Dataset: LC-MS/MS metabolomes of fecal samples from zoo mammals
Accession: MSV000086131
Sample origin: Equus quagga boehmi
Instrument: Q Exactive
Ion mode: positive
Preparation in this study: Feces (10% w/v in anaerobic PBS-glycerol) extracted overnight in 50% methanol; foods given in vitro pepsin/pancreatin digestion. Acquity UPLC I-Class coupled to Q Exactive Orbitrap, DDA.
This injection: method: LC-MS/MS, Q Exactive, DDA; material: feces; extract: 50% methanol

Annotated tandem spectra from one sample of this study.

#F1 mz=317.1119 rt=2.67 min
70.065 100 C4H8N+
123.044 11 C7H7O2+
137.023 31 C7H5O3+
161.060 28 C10H9O2+
200.093 14 C12H12N2O+•
201.102 73 C12H13N2O+
225.102 37 C14H13N2O+
239.103 20
245.128 27 C14H17N2O2+
271.106 19
281.080 28
289.117 18 C15H17N2O4+
299.102 61 C16H15N2O4+
317.113 52 C16H17N2O5+ (precursor)
Call: Ion formula probably C16H17N2O5+. Confidence 0.56.

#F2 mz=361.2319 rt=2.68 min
70.065 3
84.081 48 C5H10N+
86.096 16 C5H12N+
116.071 2
130.086 85 C6H12NO2+
147.113 3
172.133 22 C9H18NO2+
232.154 21 C11H22NO4+
283.202 5 C15H27N2O3+
284.185 5 C15H26NO4+
301.212 100 C15H29N2O4+
316.211 7 C16H30NO5+
361.233 64 C17H33N2O6+ (precursor)
Call: Likely formula C17H32N2O6 ([M+H]+, ion C17H33N2O6+). Likely class: Carboxylic acids and derivatives. Confidence 0.94.

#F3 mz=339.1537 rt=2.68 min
84.081 5 C5H10N+
110.060 29 C6H8NO+
122.060 6 C7H8NO+
136.076 6 C8H10NO+
140.071 16 C7H10NO2+
150.055 18 C8H8NO2+
154.086 9 C8H12NO2+
164.070 98 C9H10NO2+
168.065 5 C8H10NO3+
172.097 5 C8H14NO3+
182.081 100 C9H12NO3+
223.108 7 C11H15N2O3+
303.133 11 C16H19N2O4+
339.150 8
Call: Composition C16H23N2O6+; not identified further. Confidence 0.97.

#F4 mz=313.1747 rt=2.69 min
70.065 7 C4H8N+
84.081 8 C5H10N+
131.049 13 C9H7O+
178.087 8 C10H12NO2+
193.097 7 C10H13N2O2+
196.097 100 C10H14NO3+
208.097 12 C11H14NO3+
218.081 7 C12H12NO3+
236.092 25 C12H14NO4+
250.107 7 C13H16NO4+
260.092 22
278.102 16
295.165 24 C15H23N2O4+
313.175 85 C15H25N2O5+ (precursor)
Call: Ion formula probably C15H25N2O5+. Confidence 0.63.

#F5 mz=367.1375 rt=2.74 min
239.071 11 C15H11O3+
249.090 27 C17H13O2+
253.085 25
257.081 25 C15H13O4+
266.092 10
267.101 24 C17H15O3+
271.097 29 C16H15O4+
275.091 11 C15H15O5+
285.112 19 C17H17O4+
293.101 11
295.096 100 C18H15O4+
313.107 54 C18H17O5+
331.118 42 C18H19O6+
349.101 12
Call: Likely formula C18H22O8 ([M+H]+, ion C18H23O8+). Confidence 0.98.
Possible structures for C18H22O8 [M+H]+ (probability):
  3-[2,3,4-tris(2-carboxyethyl)phenyl]propanoic acid, O=C(O)CCc1ccc(CCC(=O)O)c(CCC(=O)O)c1CCC(=O)O, p=6%
  OCc1c(-c2c(CO)c(CO)c(CO)c(CO)c2CO)ccc(O)c1O, p=4%
  something else, p=90%
